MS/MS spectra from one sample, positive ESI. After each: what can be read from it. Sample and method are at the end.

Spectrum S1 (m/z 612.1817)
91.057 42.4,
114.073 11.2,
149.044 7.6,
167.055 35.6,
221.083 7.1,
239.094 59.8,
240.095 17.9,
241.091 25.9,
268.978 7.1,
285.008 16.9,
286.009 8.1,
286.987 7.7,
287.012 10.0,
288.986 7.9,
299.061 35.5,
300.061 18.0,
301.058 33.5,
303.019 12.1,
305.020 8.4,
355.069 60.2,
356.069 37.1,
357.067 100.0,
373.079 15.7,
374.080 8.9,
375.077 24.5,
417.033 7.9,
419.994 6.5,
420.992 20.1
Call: Unassigned. Retention time: 11.3 min.

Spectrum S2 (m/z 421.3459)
61.943 1.5,
69.070 4.5 = C5H9+,
80.948 2.2,
83.085 5.9 = C6H11+,
90.976 3.4,
97.101 13.8 = C7H13+,
111.117 1.3 = C8H15+,
123.116 4.6 = C9H15+,
142.939 3.3,
158.964 3.1,
187.111 6.3 = C13H15O+,
215.143 3.2 = C15H19O+,
216.923 3.6,
226.950 2.1,
239.142 2.7 = C17H19O+,
241.159 5.1,
253.160 1.3,
255.174 1.8 = C18H23O+,
281.188 4.8 = C20H25O+,
282.197 3.1 = C20H26O+•,
283.205 5.5 = C20H27O+,
297.221 1.9 = C21H29O+,
309.221 11.6 = C22H29O+,
311.236 8.7 = C22H31O+,
323.236 12.4 = C23H31O+ (C7H14 lost),
325.252 27.0 = C23H33O+ (C7H12 lost),
351.268 15.1 = C25H35O+ (C5H10 lost),
421.345 100.0 = precursor
Call: The ion is C30H45O+. Retention time: 13.4 min.

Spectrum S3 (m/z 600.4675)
57.069 10.4 = C4H9+,
71.085 16.0 = C5H11+,
73.064 6.2 = C4H9O+,
83.085 2.0,
85.101 16.7 = C6H13+,
87.044 7.0 = C4H7O2+,
89.059 100.0 = C4H9O2+,
91.075 2.1,
95.085 4.0 = C7H11+,
97.100 3.7,
99.116 3.5,
107.070 11.0 = C4H11O3+,
109.101 2.5,
111.116 3.6,
113.132 2.9,
117.090 7.8 = C6H13O2+,
130.086 7.7,
131.069 5.1 = C6H11O3+,
133.085 81.9 = C6H13O3+,
159.100 3.4,
169.194 3.0,
177.111 21.5 = C8H17O4+,
221.137 2.1,
257.247 3.0,
327.178 6.2 = C17H27O6+,
339.251 9.9,
425.324 6.1,
453.357 8.3 = C27H49O5+
Call: The ion is C30H66NO10+. Retention time: 11.3 min.

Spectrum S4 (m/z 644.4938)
57.069 9.2 = C4H9+,
71.085 17.6 = C5H11+,
73.065 5.3 = C4H9O+,
85.101 16.0 = C6H13+,
87.043 10.2 = C4H7O2+,
89.059 100.0 = C4H9O2+,
97.101 4.9 = C7H13+,
99.116 2.3,
107.069 12.1 = C4H11O3+,
117.090 9.5 = C6H13O2+,
130.085 7.4,
131.070 4.9 = C6H11O3+,
133.085 78.3 = C6H13O3+,
135.116 2.1,
137.095 2.9,
169.196 2.0,
177.111 13.2 = C8H17O4+,
185.042 2.1,
257.246 2.9,
309.278 17.8 = C20H37O2+,
357.189 2.0,
425.841 2.0
Call: C32H70NO11+; most likely C32H66O11 as [M+NH4]+. No structure assigned. Retention time: 11.3 min.
Ranked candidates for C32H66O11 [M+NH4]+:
- CCCCCCCCCCCCOCCOCCOCCOCCOCCOCCOCCOCCOCCOCCO: 53%
- something else: 47%

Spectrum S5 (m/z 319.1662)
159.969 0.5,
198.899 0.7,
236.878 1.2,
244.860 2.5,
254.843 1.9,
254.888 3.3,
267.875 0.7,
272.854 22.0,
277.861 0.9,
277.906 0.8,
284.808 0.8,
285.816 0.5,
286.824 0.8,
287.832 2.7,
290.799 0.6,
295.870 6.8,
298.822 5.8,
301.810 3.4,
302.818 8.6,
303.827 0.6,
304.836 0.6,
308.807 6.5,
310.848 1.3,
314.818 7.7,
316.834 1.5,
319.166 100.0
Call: No annotation. Retention time: 14.0 min.

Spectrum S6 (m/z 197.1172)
93.069 2.3 = C7H9+,
107.085 6.8 = C8H11+ (C3H6O3 lost),
109.064 2.5 = C7H9O+ (C4H8O2 lost),
109.101 1.7 = C8H13+ (C3H4O3 lost),
113.081 1.8,
116.918 1.9,
123.080 4.6 = C8H11O+ (C3H6O2 lost),
133.101 7.0 = C10H13+ (CH2O2 + H2O lost),
135.116 17.7 = C10H15+ (CH2O3 lost),
137.060 7.3 = C8H9O2+ (C3H8O lost),
137.095 5.6 = C9H13O+ (C2H4O2 lost),
141.054 2.2,
151.075 6.6 = C9H11O2+ (C2H6O lost),
151.111 6.6 = C10H15O+ (CH2O2 lost),
155.070 2.4,
155.093 15.2,
155.105 2.0,
161.096 9.0 = C11H13O+ (2 H2O lost),
165.054 4.4,
169.048 2.9,
169.100 4.6,
179.069 5.4,
179.106 56.3 = C11H15O2+ (H2O lost),
182.108 3.6,
185.038 2.8,
187.053 5.2,
191.048 4.6,
197.116 100.0 = precursor
Call: Tentative: Loliolide (C11H16O3, [M+H]+), CC1(C)CC(O)CC2(C)OC(=O)C=C12, or a close isomer. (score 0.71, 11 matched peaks). Retention time: 15.0 min.

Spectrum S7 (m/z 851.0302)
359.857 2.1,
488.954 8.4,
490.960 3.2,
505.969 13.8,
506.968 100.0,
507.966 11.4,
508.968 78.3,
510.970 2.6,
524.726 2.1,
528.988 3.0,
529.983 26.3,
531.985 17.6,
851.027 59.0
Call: No annotation. Retention time: 11.9 min.

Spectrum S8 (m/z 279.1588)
95.085 18.8 = C7H11+,
149.024 40.4 = C8H5O3+,
163.075 28.1 = C10H11O2+,
167.034 17.8 = C8H7O4+,
173.095 24.3 = C12H13O+,
175.111 27.0 = C12H15O+,
177.091 48.6 = C11H13O2+,
187.075 24.3,
189.091 17.7 = C12H13O2+ (C4H10O2 lost),
191.071 26.0,
191.107 43.5 = C12H15O2+ (C4H8O2 lost),
201.090 30.2 = C13H13O2+ (C3H10O2 lost),
204.044 25.2,
205.087 46.1,
205.122 24.7 = C13H17O2+ (C3H6O2 lost),
209.081 26.1 = C11H13O4+ (C5H10 lost),
215.107 47.1,
219.100 62.1 = C13H15O3+ (C3H8O lost),
219.139 31.8,
233.081 40.0,
233.116 96.3 = C14H17O3+ (C2H6O lost),
233.153 31.0 = C15H21O2+ (CH2O2 lost),
234.113 27.6,
235.151 24.0,
261.113 50.8,
261.146 63.4,
274.274 18.5,
279.161 100.0 = precursor
Call: The ion is C16H23O4+. Retention time: 15.0 min.

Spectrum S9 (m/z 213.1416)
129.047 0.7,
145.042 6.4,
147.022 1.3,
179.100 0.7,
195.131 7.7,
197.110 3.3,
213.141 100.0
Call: No confident match or formula. Retention time: 11.9 min.

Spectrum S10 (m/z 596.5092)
57.070 8.7 = C4H9+,
60.054 2.5,
68.062 3.1,
71.085 16.1 = C5H11+,
73.064 2.8,
76.972 2.8,
83.085 5.1 = C6H11+,
85.101 20.3 = C6H13+,
87.043 3.1,
89.059 100.0,
97.101 10.0 = C7H13+,
99.116 4.7 = C7H15+,
107.070 15.9 = C4H11O3+,
111.117 6.7 = C8H15+,
124.139 2.6,
125.132 4.8 = C9H17+,
127.148 3.0,
130.085 12.5,
133.085 92.1,
154.982 3.2,
177.111 19.1,
178.003 3.2,
195.122 5.5 = C8H19O5+,
204.815 2.7,
239.150 5.1,
252.998 3.2,
277.210 2.8,
327.201 4.2 = C14H31O8+
Call: C32H70NO8+; most likely C32H66O8 as [M+NH4]+. No structure assigned. Likely class: Organooxygen compounds. Retention time: 11.8 min.
Ranked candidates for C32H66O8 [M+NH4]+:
- CCCCCCCCCCCCCCCCCCOCCOCCOCCOCCOCCOCCOCCO: 51%
- something else: 49%

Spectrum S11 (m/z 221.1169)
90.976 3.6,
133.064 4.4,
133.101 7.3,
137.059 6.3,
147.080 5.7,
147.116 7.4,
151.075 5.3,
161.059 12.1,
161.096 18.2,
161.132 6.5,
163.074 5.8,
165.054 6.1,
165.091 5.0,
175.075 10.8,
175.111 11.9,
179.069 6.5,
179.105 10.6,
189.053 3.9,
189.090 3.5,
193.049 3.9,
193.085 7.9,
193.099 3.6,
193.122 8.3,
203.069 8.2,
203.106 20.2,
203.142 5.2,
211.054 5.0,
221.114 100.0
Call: No confident match or formula. Retention time: 14.9 min.

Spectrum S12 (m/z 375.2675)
69.069 1.7 = C5H9+,
81.069 1.5 = C6H9+,
95.085 2.3 = C7H11+,
109.101 3.2 = C8H13+,
123.116 1.3 = C9H15+,
147.115 1.4 = C11H15+,
149.131 2.7 = C11H17+,
173.096 2.7 = C12H13O+,
223.110 1.6,
225.127 5.7 = C16H17O+,
227.141 1.6 = C16H19O+,
235.147 1.4 = C18H19+,
237.126 1.4 = C17H17O+,
239.142 2.0 = C17H19O+,
249.127 2.6 = C18H17O+,
263.142 4.5 = C19H19O+,
265.158 2.8 = C19H21O+,
277.157 2.1 = C20H21O+ (C7H14 lost),
277.194 1.4 = C21H25+ (C6H10O lost),
279.211 1.9 = C21H27+ (C6H8O lost),
287.179 1.4 = C22H23+ (C5H12O lost),
291.173 2.3 = C21H23O+ (C6H12 lost),
305.188 1.8 = C22H25O+ (C5H10 lost),
319.204 3.3 = C23H27O+ (C4H8 lost),
347.272 1.5 = C26H35+ (CO lost),
357.257 3.1 = C27H33+ (H2O lost),
360.242 2.1 = C26H32O+•,
375.266 100.0 = precursor
Call: Ion formula probably C27H35O+. Retention time: 11.4 min.

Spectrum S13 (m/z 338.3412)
69.069 9.0 = C5H9+,
81.069 9.9 = C6H9+,
83.085 17.4 = C6H11+,
95.085 16.5 = C7H11+,
97.101 25.2 = C7H13+,
100.075 7.9 = C5H10NO+,
109.101 13.3 = C8H13+,
111.080 10.3 = C7H11O+,
111.116 19.6 = C8H15+,
114.091 14.3 = C6H12NO+,
121.101 12.0 = C9H13+,
123.116 11.1 = C9H15+,
125.096 6.6 = C8H13O+,
125.132 8.4 = C9H17+,
128.106 17.2 = C7H14NO+,
135.116 16.6 = C10H15+,
139.111 7.5 = C9H15O+,
142.122 11.0 = C8H16NO+,
149.132 12.7 = C11H17+,
156.138 7.7 = C9H18NO+,
163.147 11.2 = C12H19+,
170.154 6.9 = C10H20NO+,
177.164 6.8 = C13H21+,
184.169 7.2 = C11H22NO+,
212.201 8.2 = C13H26NO+,
303.304 50.6 = C22H39+ (H2O + NH3 lost),
321.314 46.5 = C22H41O+ (NH3 lost),
338.340 100.0 = precursor
Call: C22H44NO+; most likely C22H43NO as [M+H]+. No structure assigned. Likely class: Fatty Acyls. Retention time: 11.7 min.

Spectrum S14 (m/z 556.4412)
57.069 9.3 = C4H9+,
71.085 16.4 = C5H11+,
73.064 5.4 = C4H9O+,
85.101 19.2 = C6H13+,
87.044 5.1 = C4H7O2+,
89.059 100.0 = C4H9O2+,
97.101 3.4,
99.116 4.3 = C7H15+,
107.070 10.6 = C4H11O3+,
111.116 3.5,
113.132 2.3,
117.090 7.7 = C6H13O2+,
130.086 8.3,
131.070 2.5,
133.085 84.7 = C6H13O3+,
151.096 3.1,
169.195 3.6,
177.112 23.4 = C8H17O4+,
239.147 2.2,
257.247 4.1 = C16H33O2+,
371.225 2.1
Call: The ion is C28H62NO9+. Retention time: 11.2 min.

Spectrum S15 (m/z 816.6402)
71.085 3.1,
83.085 3.7,
85.101 15.4 = C6H13+,
87.043 13.5 = C4H7O2+,
89.059 100.0 = C4H9O2+,
97.101 10.1 = C7H13+,
99.116 3.3,
107.070 7.6 = C4H11O3+,
111.116 6.0 = C8H15+,
117.090 12.7 = C6H13O2+,
125.132 2.4,
130.086 5.0,
131.070 4.5 = C6H11O3+,
133.085 82.8 = C6H13O3+,
135.101 2.3,
151.096 2.0,
177.112 19.8 = C8H17O4+
Call: C42H90NO13+; most likely C42H86O13 as [M+NH4]+. No structure assigned. Retention time: 11.7 min.
Ranked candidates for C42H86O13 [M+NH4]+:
- CCCCCCCCCCCCCCCCCCOCCOCCOCCOCCOCCOCCOCCOCCOCCOCCOCCOCCO: 30%
- something else: 70%

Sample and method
Source given for the study: environmental samples
Mass spectrometer: LTQ Orbitrap Elite
Preparation in this study: Seawater dissolved organic matter extracted by PPL solid-phase extraction; DDA LC-MS/MS in positive mode on an LTQ Orbitrap Elite.
Setting: coastal pier, diel sampling
Method: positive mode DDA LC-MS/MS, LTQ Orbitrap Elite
Extract: PPL solid-phase extraction
Material: seawater dissolved organic matter
Project: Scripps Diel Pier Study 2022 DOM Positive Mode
